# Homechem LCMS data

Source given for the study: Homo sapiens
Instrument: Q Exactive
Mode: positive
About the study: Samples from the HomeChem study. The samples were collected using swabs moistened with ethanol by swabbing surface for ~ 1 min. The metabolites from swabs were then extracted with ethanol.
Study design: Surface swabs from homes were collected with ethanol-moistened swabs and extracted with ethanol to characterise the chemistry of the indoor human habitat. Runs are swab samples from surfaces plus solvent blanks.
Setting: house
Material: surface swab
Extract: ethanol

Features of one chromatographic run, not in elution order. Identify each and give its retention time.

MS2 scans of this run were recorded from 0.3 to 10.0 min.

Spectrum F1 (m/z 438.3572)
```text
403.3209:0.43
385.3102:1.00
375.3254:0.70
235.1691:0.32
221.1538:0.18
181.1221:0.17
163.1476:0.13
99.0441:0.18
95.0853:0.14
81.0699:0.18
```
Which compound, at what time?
Ion formula C26H48NO4+; adduct and structure open. Estimated probability 1.00. Eluted at 7.4 min.
Peak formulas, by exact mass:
  81.0699 C6H9+
  95.0853 C7H11+
  99.0441 C5H7O2+
  163.1476 C12H19+
  181.1221 C11H17O2+
  221.1538 C14H21O2+
  235.1691 C15H23O2+
  375.3254 C25H43O2+ (CH5NO2 lost)
  385.3102 C26H41O2+ (2 H2O + NH3 lost)
  403.3209 C26H43O3+ (H2O + NH3 lost)

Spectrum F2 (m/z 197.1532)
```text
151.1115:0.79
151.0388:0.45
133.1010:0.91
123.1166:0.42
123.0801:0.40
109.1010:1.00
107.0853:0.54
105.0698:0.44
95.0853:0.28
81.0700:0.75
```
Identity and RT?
Ion formula C12H21O2+; adduct and structure open. Estimated probability 1.00. Eluted at 4.9 min.
Peak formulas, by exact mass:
  81.0700 C6H9+
  95.0853 C7H11+
  105.0698 C8H9+ (C4H12O2 lost)
  107.0853 C8H11+ (C4H10O2 lost)
  109.1010 C8H13+ (C4H8O2 lost)
  123.1166 C9H15+ (C3H6O2 lost)
  133.1010 C10H13+ (C2H8O2 lost)
  151.1115 C10H15O+ (C2H6O lost)

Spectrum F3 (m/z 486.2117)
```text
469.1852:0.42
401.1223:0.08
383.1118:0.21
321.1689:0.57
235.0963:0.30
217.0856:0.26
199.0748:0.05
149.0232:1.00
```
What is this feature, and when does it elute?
C26H32NO8+; most likely C26H28O8 as [M+NH4]+. No structure assigned. Estimated probability 0.99. Eluted at 6.3 min.
Ranked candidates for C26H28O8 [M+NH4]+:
  CC1(C)COC(=O)c2ccccc2C(=O)OCC(C)(C)COC(=O)c2ccccc2C(=O)OC1, p=27%
  CC1(C)COC(=O)c2ccc(cc2)C(=O)OCC(C)(C)COC(=O)c2ccc(cc2)C(=O)OC1, p=9%
  CC1(C)COC(=O)c2cccc(c2)C(=O)OCC(C)(C)COC(=O)c2cccc(c2)C(=O)OC1, p=8%
  O=C1OCCCCCOC(=O)c2ccc(cc2)C(=O)OCCCCCOC(=O)c2ccc1cc2, p=7%
  not listed, p=49%
Peak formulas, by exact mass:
  149.0232 C8H5O3+
  199.0748 C13H11O2+
  217.0856 C13H13O3+
  235.0963 C13H15O4+
  321.1689 C18H25O5+
  383.1118 C21H19O7+
  401.1223 C21H21O8+ (C5H11N lost)
  469.1852 C26H29O8+ (NH3 lost)

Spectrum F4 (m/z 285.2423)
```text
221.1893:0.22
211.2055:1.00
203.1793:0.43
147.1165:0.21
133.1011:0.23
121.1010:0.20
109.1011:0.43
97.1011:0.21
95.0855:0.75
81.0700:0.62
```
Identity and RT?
C17H33O3+; most likely C17H32O3 as [M+H]+. No structure assigned. Estimated probability 0.75. Eluted at 5.8 min.
Peak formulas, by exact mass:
  81.0700 C6H9+
  95.0855 C7H11+
  97.1011 C7H13+
  109.1011 C8H13+
  133.1011 C10H13+
  147.1165 C11H15+
  203.1793 C15H23+ (C2H10O3 lost)
  211.2055 C14H27O+ (C3H6O2 lost)
  221.1893 C15H25O+ (C2H8O2 lost)

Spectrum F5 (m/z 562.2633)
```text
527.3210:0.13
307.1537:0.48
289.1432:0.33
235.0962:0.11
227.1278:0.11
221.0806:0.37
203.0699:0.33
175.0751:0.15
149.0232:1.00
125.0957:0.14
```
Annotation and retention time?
C29H40NO10+; most likely C29H36O10 as [M+NH4]+. No structure assigned. Estimated probability 0.91. Eluted at 5.4 min.
Peak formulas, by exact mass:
  149.0232 C8H5O3+
  175.0751 C11H11O2+
  203.0699 C12H11O3+
  221.0806 C12H13O4+
  227.1278 C12H19O4+
  235.0962 C13H15O4+
  289.1432 C17H21O4+
  307.1537 C17H23O5+

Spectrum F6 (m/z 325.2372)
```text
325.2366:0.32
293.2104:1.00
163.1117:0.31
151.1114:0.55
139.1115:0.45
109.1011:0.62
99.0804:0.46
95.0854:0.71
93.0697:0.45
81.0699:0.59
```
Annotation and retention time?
C19H33O4+; most likely C19H32O4 as [M+H]+. No structure assigned. Class: Fatty Acyls. Estimated probability 0.95. Eluted at 5.2 min.
Peak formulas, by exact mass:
  81.0699 C6H9+
  93.0697 C7H9+
  95.0854 C7H11+
  99.0804 C6H11O+
  109.1011 C8H13+
  139.1115 C9H15O+
  151.1114 C10H15O+
  163.1117 C11H15O+
  293.2104 C18H29O3+ (CH4O lost)
  325.2366 C19H33O4+ (precursor)

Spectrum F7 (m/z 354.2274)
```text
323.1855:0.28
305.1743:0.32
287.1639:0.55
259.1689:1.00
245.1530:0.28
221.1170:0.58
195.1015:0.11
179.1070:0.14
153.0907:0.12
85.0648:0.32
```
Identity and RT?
C19H32NO5+; most likely C19H28O5 as [M+NH4]+. No structure assigned. Estimated probability 0.94. Eluted at 6.0 min.
Peak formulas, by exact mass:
  85.0648 C5H9O+
  153.0907 C9H13O2+
  179.1070 C11H15O2+
  195.1015 C11H15O3+
  221.1170 C13H17O3+
  245.1530 C16H21O2+
  259.1689 C17H23O2+ (C2H9NO3 lost)
  287.1639 C18H23O3+ (CH9NO2 lost)
  305.1743 C18H25O4+ (CH7NO lost)
  323.1855 C18H27O5+ (CH5N lost)

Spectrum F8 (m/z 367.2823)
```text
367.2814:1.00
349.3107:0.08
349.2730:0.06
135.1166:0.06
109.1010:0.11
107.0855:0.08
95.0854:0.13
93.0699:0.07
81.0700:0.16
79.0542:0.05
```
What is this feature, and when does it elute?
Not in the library, but it fragments like FA 20:2 offset by +58.0055 = +C2H2O2. Ion C22H39O4+, neutral C22H38O4. The link is tentative. Eluted at 6.7 min.
Peak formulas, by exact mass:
  79.0542 C6H7+
  81.0700 C6H9+
  93.0699 C7H9+
  95.0854 C7H11+
  107.0855 C8H11+
  109.1010 C8H13+
  135.1166 C10H15+
  349.2730 C22H37O3+ (H2O lost)
  367.2814 C22H39O4+ (precursor)

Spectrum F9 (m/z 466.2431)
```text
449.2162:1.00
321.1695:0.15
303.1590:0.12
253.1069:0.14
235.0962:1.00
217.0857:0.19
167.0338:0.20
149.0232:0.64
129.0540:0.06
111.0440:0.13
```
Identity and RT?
C24H36NO8+; most likely C24H32O8 as [M+NH4]+. No structure assigned. Estimated probability 0.99. Eluted at 6.3 min.
Peak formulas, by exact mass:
  111.0440 C6H7O2+
  129.0540 C6H9O3+
  149.0232 C8H5O3+
  167.0338 C8H7O4+
  217.0857 C13H13O3+
  235.0962 C13H15O4+
  253.1069 C13H17O5+
  303.1590 C18H23O4+
  321.1695 C18H25O5+
  449.2162 C24H33O8+ (NH3 lost)

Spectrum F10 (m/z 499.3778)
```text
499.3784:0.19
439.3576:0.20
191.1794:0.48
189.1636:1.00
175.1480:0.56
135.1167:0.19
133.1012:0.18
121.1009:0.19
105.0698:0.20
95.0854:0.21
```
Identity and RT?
Ion formula C32H51O4+; adduct and structure open. Class: Prenol lipids. Estimated probability 1.00. Eluted at 7.5 min.
Peak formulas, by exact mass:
  95.0854 C7H11+
  105.0698 C8H9+
  133.1012 C10H13+
  135.1167 C10H15+
  175.1480 C13H19+
  189.1636 C14H21+
  191.1794 C14H23+
  439.3576 C30H47O2+ (C2H4O2 lost)
  499.3784 C32H51O4+ (precursor)

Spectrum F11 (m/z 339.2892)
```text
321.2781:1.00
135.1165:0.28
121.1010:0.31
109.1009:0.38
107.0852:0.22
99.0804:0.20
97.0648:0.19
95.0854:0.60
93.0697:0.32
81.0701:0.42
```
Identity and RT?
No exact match. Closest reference: FA 20:2 ([M+H]+ 309.2788), shifted by +30.0106 (+CH2O). That gives C21H38O3 ([M+H]+). The formula is firmer than the structure. Eluted at 7.2 min.
Peak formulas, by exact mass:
  81.0701 C6H9+
  93.0697 C7H9+
  95.0854 C7H11+
  97.0648 C6H9O+
  99.0804 C6H11O+
  107.0852 C8H11+
  109.1009 C8H13+
  135.1165 C10H15+
  321.2781 C21H37O2+ (H2O lost)

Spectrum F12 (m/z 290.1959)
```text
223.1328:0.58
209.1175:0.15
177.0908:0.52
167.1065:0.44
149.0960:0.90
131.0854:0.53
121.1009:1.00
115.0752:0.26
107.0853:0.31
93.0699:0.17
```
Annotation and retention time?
C14H28NO5+; most likely C14H24O5 as [M+NH4]+. No structure assigned. Estimated probability 0.97. Eluted at 5.3 min.
Peak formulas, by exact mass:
  93.0699 C7H9+
  107.0853 C8H11+
  115.0752 C6H11O2+
  131.0854 C10H11+
  149.0960 C10H13O+
  177.0908 C11H13O2+
  209.1175 C12H17O3+ (C2H11NO2 lost)
  223.1328 C13H19O3+ (CH9NO2 lost)

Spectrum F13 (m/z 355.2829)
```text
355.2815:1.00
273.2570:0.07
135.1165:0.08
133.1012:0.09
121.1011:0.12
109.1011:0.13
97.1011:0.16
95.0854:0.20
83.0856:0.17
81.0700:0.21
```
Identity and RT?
Tentative: MG 18:2 (C21H38O4, [M+H]+). Eluted at 6.8 min.
Peak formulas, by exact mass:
  81.0700 C6H9+
  83.0856 C6H11+
  95.0854 C7H11+
  97.1011 C7H13+
  109.1011 C8H13+
  133.1012 C10H13+
  135.1165 C10H15+
  355.2815 C21H39O4+ (precursor)

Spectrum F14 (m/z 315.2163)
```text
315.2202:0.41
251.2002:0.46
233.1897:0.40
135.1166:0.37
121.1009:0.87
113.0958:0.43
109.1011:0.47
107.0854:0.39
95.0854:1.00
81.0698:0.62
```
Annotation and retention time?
Ion formula C17H31O5+; adduct and structure open. Estimated probability 1.00. Eluted at 4.9 min.
Peak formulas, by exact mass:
  81.0698 C6H9+
  95.0854 C7H11+
  107.0854 C8H11+
  109.1011 C8H13+
  113.0958 C7H13O+
  135.1166 C10H15+
  233.1897 C16H25O+ (CH6O4 lost)
  251.2002 C16H27O2+ (CH2O2 + H2O lost)

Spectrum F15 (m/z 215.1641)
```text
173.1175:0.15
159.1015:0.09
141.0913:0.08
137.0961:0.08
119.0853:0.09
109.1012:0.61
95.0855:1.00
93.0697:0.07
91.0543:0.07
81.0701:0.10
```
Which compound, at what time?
C12H23O3+; most likely C12H22O3 as [M+H]+. No structure assigned. Estimated probability 0.94. Eluted at 5.8 min.
Ranked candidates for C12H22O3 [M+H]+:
  propyl 9-oxononanoate, CCCOC(=O)CCCCCCCC=O, p=8%
  propyl 8-oxononanoate, CCCOC(=O)CCCCCCC(C)=O, p=5%
  not listed, p=87%
Peak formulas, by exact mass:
  81.0701 C6H9+
  91.0543 C7H7+
  93.0697 C7H9+
  95.0855 C7H11+
  109.1012 C8H13+
  119.0853 C9H11+ (C3H12O3 lost)
  137.0961 C9H13O+ (C3H10O2 lost)
  141.0913 C8H13O2+ (C4H10O lost)
  159.1015 C8H15O3+ (C4H8 lost)
  173.1175 C9H17O3+ (C3H6 lost)

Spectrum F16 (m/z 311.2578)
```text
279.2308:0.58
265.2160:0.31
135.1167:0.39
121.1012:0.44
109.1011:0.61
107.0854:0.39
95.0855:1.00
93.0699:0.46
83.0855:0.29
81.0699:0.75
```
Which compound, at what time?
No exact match. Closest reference: FA 20:2 ([M+H]+ 309.2788), shifted by +1.9793 (+O -CH2). Ion C19H35O3+, neutral C19H34O3. The link is tentative. Eluted at 6.1 min.
Peak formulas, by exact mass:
  81.0699 C6H9+
  83.0855 C6H11+
  93.0699 C7H9+
  95.0855 C7H11+
  107.0854 C8H11+
  109.1011 C8H13+
  135.1167 C10H15+

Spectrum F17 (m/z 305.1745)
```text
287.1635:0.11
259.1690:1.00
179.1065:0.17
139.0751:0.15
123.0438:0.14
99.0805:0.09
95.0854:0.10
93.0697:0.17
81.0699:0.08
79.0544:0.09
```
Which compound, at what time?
Ion formula C18H25O4+; adduct and structure open. Estimated probability 0.97. Eluted at 6.4 min.
Peak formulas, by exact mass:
  79.0544 C6H7+
  81.0699 C6H9+
  93.0697 C7H9+
  95.0854 C7H11+
  99.0805 C6H11O+
  123.0438 C7H7O2+
  139.0751 C8H11O2+
  179.1065 C11H15O2+
  259.1690 C17H23O2+ (CH2O2 lost)
  287.1635 C18H23O3+ (H2O lost)

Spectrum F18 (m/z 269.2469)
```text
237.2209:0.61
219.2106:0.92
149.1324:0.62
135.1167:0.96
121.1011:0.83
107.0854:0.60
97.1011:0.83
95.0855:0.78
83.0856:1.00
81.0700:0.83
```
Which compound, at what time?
Ion formula C17H33O2+; adduct and structure open. Class: Fatty Acyls. Estimated probability 1.00. Eluted at 6.6 min.
Ranked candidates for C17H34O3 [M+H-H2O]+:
  methyl 7-hydroxyhexadecanoate, CCCCCCCCCC(O)CCCCCC(=O)OC, p=7%
  methyl 10-hydroxyhexadecanoate, CCCCCCC(O)CCCCCCCCC(=O)OC, p=7%
  methyl 8-hydroxyhexadecanoate, CCCCCCCCC(O)CCCCCCC(=O)OC, p=6%
  methyl 6-hydroxyhexadecanoate, CCCCCCCCCCC(O)CCCCC(=O)OC, p=5%
  methyl 9-hydroxyhexadecanoate, CCCCCCCC(O)CCCCCCCC(=O)OC, p=3%
  not listed, p=72%
Peak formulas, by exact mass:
  81.0700 C6H9+
  83.0856 C6H11+
  95.0855 C7H11+
  97.1011 C7H13+
  107.0854 C8H11+
  135.1167 C10H15+
  219.2106 C16H27+ (CH6O2 lost)
  237.2209 C16H29O+ (CH4O lost)

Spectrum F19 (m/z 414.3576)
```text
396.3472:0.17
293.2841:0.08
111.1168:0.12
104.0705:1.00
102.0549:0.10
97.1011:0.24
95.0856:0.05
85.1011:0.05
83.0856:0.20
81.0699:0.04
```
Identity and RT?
Ion formula C24H48NO4+; adduct and structure open. Estimated probability 1.00. Eluted at 7.4 min.
Peak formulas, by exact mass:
  81.0699 C6H9+
  83.0856 C6H11+
  85.1011 C6H13+
  95.0856 C7H11+
  97.1011 C7H13+
  102.0549 C4H8NO2+
  104.0705 C4H10NO2+
  111.1168 C8H15+
  293.2841 C20H37O+
  396.3472 C24H46NO3+ (H2O lost)

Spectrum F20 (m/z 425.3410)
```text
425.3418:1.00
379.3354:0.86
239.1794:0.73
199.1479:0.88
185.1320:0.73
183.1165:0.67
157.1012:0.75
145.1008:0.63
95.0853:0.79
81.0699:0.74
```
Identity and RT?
Ion formula C29H45O2+; adduct and structure open. Estimated probability 0.93. Eluted at 7.2 min.
Peak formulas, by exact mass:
  81.0699 C6H9+
  95.0853 C7H11+
  145.1008 C11H13+
  157.1012 C12H13+
  183.1165 C14H15+
  185.1320 C14H17+
  199.1479 C15H19+
  239.1794 C18H23+
  379.3354 C28H43+ (CH2O2 lost)
  425.3418 C29H45O2+ (precursor)

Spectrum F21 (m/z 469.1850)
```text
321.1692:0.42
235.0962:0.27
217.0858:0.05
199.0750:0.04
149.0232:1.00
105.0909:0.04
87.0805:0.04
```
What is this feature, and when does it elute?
Best ion formula, uncertain: C26H29O8+. Estimated probability 0.66. Eluted at 6.3 min.
Peak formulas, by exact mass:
  87.0805 C5H11O+
  105.0909 C5H13O2+
  149.0232 C8H5O3+
  199.0750 C13H11O2+
  217.0858 C13H13O3+
  235.0962 C13H15O4+
  321.1692 C18H25O5+
